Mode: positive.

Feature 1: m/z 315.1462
> 70 %: 138.103 [C7H12N3+], 271.120 [C14H15N4O2+ (C2H4O lost)], 315.146 [C16H19N4O3+ precursor] | 30–70 %: 95.061 [C5H7N2+], 112.088 [C5H10N3+] | 10–30 %: 121.029 [C7H5O2+], 138.067 [C6H8N3O+], 159.092 [C10H11N2+], 177.066 [C9H9N2O2+], 184.087 [C11H10N3+], 195.125 [C9H15N4O+], 258.088 [C13H12N3O3+ (C3H7N lost)], 283.084 | ≤ 10 %: 70.066 [C4H8N+], 176.071 [C10H10NO2+], 204.066 [C11H10NO3+], 272.104, 297.135 [C16H17N4O2+ (H2O lost)]
Best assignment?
C16H19N4O3+; most likely C16H18N4O3 as [M+H]+. No structure assigned. Confidence 0.73. Eluted at 493 s.
Chance of each structure: CC1OC(c2ccccc2O)=NC1C(=O)NCCc1c[nH]cn1 as [M+H]+ (0.41) | CC(O)C(NC(=O)c1ccccc1O)C(=O)NCCc1cnc[nH]1 as [M+H-H2O]+ (0.30) | other (0.29)

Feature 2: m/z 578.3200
> 70 %: 70.066 [C4H8N+], 229.155 [C11H21N2O3+] | 30–70 %: 223.108 [C11H15N2O3+] | 10–30 %: 72.082 [C4H10N+], 251.103 [C12H15N2O4+] | ≤ 10 %: 136.076 [C8H10NO+], 183.150, 350.172
Identity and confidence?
The ion is C28H44N5O8+. This ion alone may not settle the call. Confidence 0.93. Eluted at 494 s.

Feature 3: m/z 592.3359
> 70 %: 229.155 [C11H21N2O3+] | 30–70 %: 70.066 [C4H8N+], 237.124 [C12H17N2O3+] | 10–30 %: 265.119 [C13H17N2O4+] | ≤ 10 %: 72.082 [C4H10N+], 86.097, 101.072, 136.076 [C8H10NO+], 183.150, 192.103, 328.223, 364.187
Annotation?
C29H46N5O8+; most likely C29H45N5O8 as [M+H]+. No structure assigned. Confidence 0.99. Eluted at 495 s.

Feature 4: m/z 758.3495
> 70 %: 70.066 [C4H8N+] | 30–70 %: 227.103 [C10H15N2O4+], 344.182 [C15H26N3O6+] | 10–30 %: 159.092 [C10H11N2+], 199.108 [C9H15N2O3+], 217.134 [C13H17N2O+], 229.119 [C10H17N2O4+], 245.129 [C14H17N2O2+], 588.307 | ≤ 10 %: 125.072 [C6H9N2O+], 195.077 [C9H11N2O3+], 228.135 [C10H18N3O3+], 256.145 [C15H18N3O+], 284.139, 294.124, 381.156, 398.183, 399.167
Annotation?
C34H48N9O11+; most likely C34H47N9O11 as [M+H]+. No structure assigned. Likely class: Polypeptides. Confidence 0.97. Eluted at 496 s.

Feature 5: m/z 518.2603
> 70 %: 518.260 [C23H37N5NaO7+ precursor] | 30–70 %: 306.107 [C12H17N3NaO5+], 419.191 [C18H28N4NaO6+ (C5H9NO lost)] | 10–30 %: 373.186 [C17H26N4NaO4+] | ≤ 10 %: 70.066 [C4H8N+], 72.082, 84.082, 86.097 [C5H12N+], 129.103, 209.054 [C7H10N2NaO4+], 251.138, 350.206, 401.179
What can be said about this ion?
C23H37N5NaO7+; most likely C23H37N5O7 as [M+Na]+. No structure assigned. Likely class: Polypeptides. Confidence 0.98. Eluted at 497 s.
Chance of each structure for C23H37N5O7 [M+Na]+: CCC(C)C(NC(=O)C1CCCN1C(=O)CNC(=O)C1CCC(=O)N1)C(=O)NC(C(=O)O)C(C)C (in silico) (0.15) | CC(C)CC(NC(=O)C1CCCN1C(=O)CNC(=O)C1CCC(=O)N1)C(=O)NC(C(=O)O)C(C)C (in silico) (0.07) | other (0.78)

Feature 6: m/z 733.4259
> 70 %: 70.066 [C4H8N+] | 30–70 %: 278.151 [C14H20N3O3+], 296.161 [C14H22N3O4+] | 10–30 %: 86.097 [C5H12N+], 181.098 [C9H13N2O2+], 195.114 [C10H15N2O2+], 208.109 [C10H14N3O2+], 211.145 [C11H19N2O2+], 244.167 [C11H22N3O3+], 276.172 [C15H22N3O2+], 322.177 [C16H24N3O4+], 323.208, 339.204, 349.225, 351.203, 367.236, 395.230 | ≤ 10 %: 268.167 [C13H22N3O3+]
Annotation?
C35H57N8O9+; most likely C35H56N8O9 as [M+H]+. No structure assigned. Likely class: Carboxylic acids and derivatives. Confidence 0.96. Eluted at 497 s.

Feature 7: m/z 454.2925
> 70 %: 70.066 [C4H8N+], 226.144 [C12H20NO3+] | 30–70 %: 198.149 [C11H20NO2+] | 10–30 %: 339.229 [C18H31N2O4+] | ≤ 10 %: 72.082 [C4H10N+], 84.081, 86.097 [C5H12N+], 116.071 [C5H10NO2+], 129.102 [C6H13N2O+]
Identity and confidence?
C23H40N3O6+; most likely C23H39N3O6 as [M+H]+. No structure assigned. Confidence 0.96. Eluted at 498 s.

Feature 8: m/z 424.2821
> 70 %: 70.066 [C4H8N+] | 30–70 %: 72.082 [C4H10N+], 196.134 [C11H18NO2+] | 10–30 %: 86.097 [C5H12N+], 116.071 [C5H10NO2+], 168.139 [C10H18NO+] | ≤ 10 %: 84.082 [C5H10N+], 102.055, 104.054, 115.087, 120.081 [C8H10N+], 129.103 [C6H13N2O+], 170.061, 201.124, 217.134, 229.119, 229.155 [C11H21N2O3+], 244.167 [C11H22N3O3+]
Best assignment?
C22H38N3O5+; most likely C22H37N3O5 as [M+H]+. No structure assigned. Confidence 0.95. Eluted at 499 s.

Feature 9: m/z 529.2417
> 70 %: 284.104 [C15H14N3O3+] | 30–70 %: 130.066 [C9H8N+] | 10–30 %: 70.066 [C4H8N+], 84.045 [C4H6NO+], 101.072 [C4H9N2O+], 170.061 [C11H8NO+], 301.130, 412.163 [C20H22N5O5+] | ≤ 10 %: 72.082 [C4H10N+], 86.097 [C5H12N+], 129.103 [C6H13N2O+], 183.113, 187.087 [C11H11N2O+], 228.135 [C10H18N3O3+], 229.119 [C10H17N2O4+], 239.082 [C14H11N2O2+], 242.093 [C13H12N3O2+], 466.210 [C24H28N5O5+ (CH5NO2 lost)]
Identity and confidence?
C25H33N6O7+; most likely C25H32N6O7 as [M+H]+. No structure assigned. Confidence 0.94. Eluted at 499 s.

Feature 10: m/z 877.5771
> 70 %: 211.145 [C11H19N2O2+], 439.293 | 30–70 %: 70.066 [C4H8N+], 86.097 [C5H12N+], 183.150 [C10H19N2O+], 324.229 [C17H30N3O3+] | 10–30 %: 116.071 [C5H10NO2+], 229.155 [C11H21N2O3+], 326.208 [C16H28N3O4+] | ≤ 10 %: 122.877, 138.895, 155.081, 210.156, 246.250, 279.308, 350.810, 461.116, 747.392
Annotation?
The ion is C44H77N8O10+. Likely class: Polypeptides. Confidence 0.92. Eluted at 499 s.

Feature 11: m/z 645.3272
> 70 %: 70.066 [C4H8N+], 86.097 [C5H12N+], 104.053 [C4H10NS+], 340.133 | 30–70 %: 209.093 [C10H13N2O3+], 217.138 [C10H21N2OS+], 425.223 | 10–30 %: 56.050 [C3H6N+], 153.103 [C8H13N2O+], 155.082 [C7H11N2O2+], 181.098 [C9H13N2O2+], 183.150 [C10H19N2O+], 199.108 [C9H15N2O3+], 207.101 [C10H13N3O2+•], 227.103 [C10H15N2O4+], 229.101, 288.192 [C13H26N3O4+], 358.144 [C15H24N3O5S+]
Best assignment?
C28H49N6O9S+; most likely C28H48N6O9S as [M+H]+. No structure assigned. Likely class: Polypeptides. Confidence 0.91. Eluted at 500 s.
Chance of each structure for C28H48N6O9S [M+H]+: CCC(C)C(NC(=O)C(CCSC)NC(=O)C1CCCN1C(=O)C(N)CCC(=O)O)C(=O)NCC(=O)NC(C(=O)O)C(C)C (0.30) | CSCCC(NC(=O)C1CCCN1C(=O)C(N)CCC(=O)O)C(=O)NC(CC(C)C)C(=O)NCC(=O)NC(C(=O)O)C(C)C (in silico) (0.06) | other (0.64)

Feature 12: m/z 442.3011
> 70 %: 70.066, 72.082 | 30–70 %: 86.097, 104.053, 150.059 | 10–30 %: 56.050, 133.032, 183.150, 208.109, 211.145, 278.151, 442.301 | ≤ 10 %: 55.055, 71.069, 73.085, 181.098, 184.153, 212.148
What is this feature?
Not annotated. Eluted at 502 s.

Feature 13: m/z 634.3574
> 70 %: 70.066 [C4H8N+] | 30–70 %: 208.109 [C10H14N3O2+], 296.161 [C14H22N3O4+] | 10–30 %: 86.097 [C5H12N+], 129.103 [C6H13N2O+], 171.113 [C8H15N2O2+], 180.114 [C9H14N3O+], 181.097 [C9H13N2O2+], 226.119 [C10H16N3O3+], 252.135 [C12H18N3O3+], 268.166 [C13H22N3O3+], 276.172 [C15H22N3O2+], 278.151 [C14H20N3O3+], 322.176 [C14H22N6O3+•], 339.204 | ≤ 10 %: 199.109 [C9H15N2O3+], 616.350 [C30H46N7O7+ (H2O lost)], 634.358 [C30H48N7O8+ precursor]
Identity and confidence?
C30H48N7O8+; most likely C30H47N7O8 as [M+H]+. No structure assigned. Likely class: Carboxylic acids and derivatives. Confidence 0.98. Eluted at 503 s.

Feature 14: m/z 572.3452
> 70 %: 70.066 [C4H8N+] | 10–30 %: 72.082 [C4H10N+], 120.081 [C8H10N+], 169.134 [C9H17N2O+], 197.129 [C10H17N2O2+], 217.134 [C13H17N2O+], 376.224 [C20H30N3O4+], 473.277 [C25H37N4O5+ (C5H9NO lost)] | ≤ 10 %: 84.081 [C5H10N+], 86.097 [C5H12N+], 98.061 [C5H8NO+], 126.055 [C6H8NO2+], 129.103, 195.114, 245.129 [C14H17N2O2+], 279.170, 294.183, 572.347 [C30H46N5O6+ precursor]
What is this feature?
C30H46N5O6+; most likely C30H45N5O6 as [M+H]+. No structure assigned. Likely class: Polypeptides. Confidence 0.96. Eluted at 506 s.
Chance of each structure for C30H45N5O6 [M+H]+: CC(C)CC(NC(=O)C(Cc1ccccc1)NC(=O)C1CCCN1C(=O)C1CCCN1C(=O)C(N)C(C)C)C(=O)O (0.60) | other (0.40)

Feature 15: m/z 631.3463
> 70 %: 70.066 [C4H8N+], 183.150 [C10H19N2O+] | 30–70 %: 127.087 [C6H11N2O+], 155.082 [C7H11N2O2+], 211.145 [C11H19N2O2+], 330.203 [C15H28N3O5+] | 10–30 %: 86.097 [C5H12N+], 120.081 [C8H10N+], 217.134 [C13H17N2O+], 512.289 [C27H38N5O5+] | ≤ 10 %: 110.072 [C5H8N3+], 116.071 [C5H10NO2+], 173.129 [C8H17N2O2+], 233.151 [C10H21N2O4+], 245.129 [C14H17N2O2+], 284.140 [C16H18N3O2+], 484.294, 631.340 [C31H47N6O8+ precursor]
What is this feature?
C31H47N6O8+; most likely C31H46N6O8 as [M+H]+. No structure assigned. Likely class: Polypeptides. Confidence 0.96. Eluted at 506 s.

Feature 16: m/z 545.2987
> 70 %: 70.066 [C4H8N+] | 30–70 %: 229.155 [C11H21N2O3+] | 10–30 %: 86.097 [C5H12N+] | ≤ 10 %: 72.082 [C4H10N+], 84.081 [C5H10N+], 99.000, 124.912, 129.102 [C6H13N2O+], 142.086 [C7H12NO2+], 155.082 [C7H11N2O2+], 159.812, 163.179, 170.082 [C8H12NO3+], 183.150 [C10H19N2O+], 229.145 [C13H17N4+], 244.130 [C10H18N3O4+], 296.128, 375.935
Which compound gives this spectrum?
C28H41N4O7+; most likely C28H40N4O7 as [M+H]+. No structure assigned. Confidence 0.94. Eluted at 509 s.
Chance of each structure for C28H40N4O7 [M+H]+: CCC(C)C(NC(=O)C1CCCN1C(=O)C(Cc1ccccc1)NC(=O)C1CCCN1C(=O)C(C)O)C(=O)O (in silico) (0.07) | CC(C)CC(NC(=O)C1CCCN1C(=O)C(Cc1ccccc1)NC(=O)C1CCCN1C(=O)C(C)O)C(=O)O (in silico) (0.03) | other (0.90)

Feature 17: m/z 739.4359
> 70 %: 244.130 [C10H18N3O4+] | 30–70 %: 70.066 [C4H8N+] | 10–30 %: 187.108 [C8H15N2O3+] | ≤ 10 %: 72.082 [C4H10N+], 86.097 [C5H12N+], 92.066, 147.077 [C5H11N2O3+], 169.134 [C9H17N2O+], 197.130 [C10H17N2O2+], 211.145 [C11H19N2O2+], 282.183 [C14H24N3O3+], 288.175 [C21H22N+], 343.670, 397.243, 440.253 [C20H34N5O6+], 458.134
Best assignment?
C34H59N8O10+; most likely C34H58N8O10 as [M+H]+. No structure assigned. Confidence 0.90. Eluted at 510 s.

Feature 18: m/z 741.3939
> 70 %: 70.066 [C4H8N+] | 30–70 %: 155.082 [C7H11N2O2+], 183.150 [C10H19N2O+], 230.114 [C9H16N3O4+] | 10–30 %: 120.081 [C8H10N+], 217.134 [C13H17N2O+], 240.172 [C12H22N3O2+], 337.224, 365.219, 484.293, 512.289, 741.397 [C36H53N8O9+ precursor] | ≤ 10 %: 86.097 [C5H12N+], 127.087 [C6H11N2O+], 188.144 [C13H18N+], 213.088 [C9H13N2O4+], 252.135 [C12H18N3O3+], 302.151 [C16H20N3O3+]
Identity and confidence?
C36H53N8O9+; most likely C36H52N8O9 as [M+H]+. No structure assigned. Confidence 0.96. Eluted at 511 s.
Chance of each structure for C36H52N8O9 [M+H]+: CCC(C)C(NC(=O)C1CCCN1C(=O)CNC(=O)C1CCCN1C(=O)C(N)Cc1ccccc1)C(=O)N1CCCC1C(=O)NC(CC(N)=O)C(=O)O (0.39) | other (0.61)

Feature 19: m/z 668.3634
> 70 %: 70.066 [C4H8N+], 229.155 [C11H21N2O3+] | 30–70 %: 212.104 [C9H14N3O3+], 440.251 | 10–30 %: 86.097 [C5H12N+], 167.082 [C8H11N2O2+], 183.150 [C10H19N2O+], 184.109 [C8H14N3O2+], 211.145 [C11H19N2O2+] | ≤ 10 %: 147.077, 195.077 [C9H11N2O3+], 195.113, 201.124 [C9H17N2O3+], 248.124 [C9H18N3O5+], 308.198 [C16H26N3O3+], 309.145, 343.198, 555.318
Identity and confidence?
C30H50N7O10+; most likely C30H49N7O10 as [M+H]+. No structure assigned. Confidence 0.98. Eluted at 515 s.

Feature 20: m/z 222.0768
> 70 %: 222.077 [C11H12NO4+ precursor] | 30–70 %: 121.029 [C7H5O2+] | 10–30 %: 176.071 [C10H10NO2+ (CH2O2 lost)] | ≤ 10 %: 74.061, 102.055, 120.081 [C8H10N+], 148.076, 166.087
Annotation?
C11H12NO4+; most likely C11H11NO4 as [M+H]+. No structure assigned. Likely class: Carboxylic acids and derivatives. Confidence 0.99. Eluted at 519 s.
Chance of each structure for C11H11NO4 [M+H]+: Vulnibactin 2, CC1OC(c2ccccc2O)=NC1C(=O)O (0.39) | CC1(C(=O)O)COC(c2ccccc2O)=N1 (0.23) | other (0.38)

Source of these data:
Source: Pseudomonas fluorescens
Acquired on: Q Exactive
Study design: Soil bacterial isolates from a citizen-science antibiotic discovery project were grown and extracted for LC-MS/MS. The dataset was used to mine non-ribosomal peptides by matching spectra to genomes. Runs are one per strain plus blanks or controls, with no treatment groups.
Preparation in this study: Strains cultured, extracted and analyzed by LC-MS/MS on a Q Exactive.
Strain: FW300-N2E3
Study: Tiny Earth JGI strains Batch 1
